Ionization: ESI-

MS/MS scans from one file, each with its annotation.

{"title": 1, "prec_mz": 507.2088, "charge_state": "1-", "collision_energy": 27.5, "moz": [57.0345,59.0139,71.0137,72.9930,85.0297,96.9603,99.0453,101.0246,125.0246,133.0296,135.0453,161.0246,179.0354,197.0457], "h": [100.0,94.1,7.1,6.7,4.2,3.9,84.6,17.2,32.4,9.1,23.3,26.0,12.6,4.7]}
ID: The ion is C22H35O13-. (p = 1.00).
Fragment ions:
197.0457 C9H9O5-
179.0354 C9H7O4-
161.0246 C9H5O3-
135.0453 C8H7O2-
133.0296 C8H5O2-
125.0246 C6H5O3-
101.0246 C4H5O3-
99.0453 C5H7O2-
85.0297 C4H5O2-
72.9930 C2HO3-
71.0137 C3H3O2-
59.0139 C2H3O2-
57.0345 C3H5O-

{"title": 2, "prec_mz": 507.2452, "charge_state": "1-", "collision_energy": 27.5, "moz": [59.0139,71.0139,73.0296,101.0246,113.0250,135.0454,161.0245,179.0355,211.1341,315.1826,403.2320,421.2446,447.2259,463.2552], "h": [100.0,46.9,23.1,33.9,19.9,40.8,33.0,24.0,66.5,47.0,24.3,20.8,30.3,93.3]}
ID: The ion is C23H39O12-. (p = 0.98).
Fragment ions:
463.2552 C22H39O10- (loss of CO2)
421.2446 C20H37O9- (loss of C3H2O3)
315.1826 C16H27O6-
211.1341 C12H19O3-
179.0355 C9H7O4-
161.0245 C9H5O3-
135.0454 C8H7O2-
113.0250 C5H5O3-
101.0246 C4H5O3-
73.0296 C3H5O2-
71.0139 C3H3O2-
59.0139 C2H3O2-

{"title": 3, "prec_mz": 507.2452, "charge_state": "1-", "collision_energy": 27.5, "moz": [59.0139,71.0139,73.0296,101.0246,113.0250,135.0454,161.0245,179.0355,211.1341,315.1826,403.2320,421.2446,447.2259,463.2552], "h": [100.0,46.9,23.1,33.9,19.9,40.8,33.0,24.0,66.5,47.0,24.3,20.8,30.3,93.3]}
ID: The ion is C23H39O12-. (p = 0.98).
Fragment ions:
463.2552 C22H39O10- (loss of CO2)
421.2446 C20H37O9- (loss of C3H2O3)
315.1826 C16H27O6-
211.1341 C12H19O3-
179.0355 C9H7O4-
161.0245 C9H5O3-
135.0454 C8H7O2-
113.0250 C5H5O3-
101.0246 C4H5O3-
73.0296 C3H5O2-
71.0139 C3H3O2-
59.0139 C2H3O2-
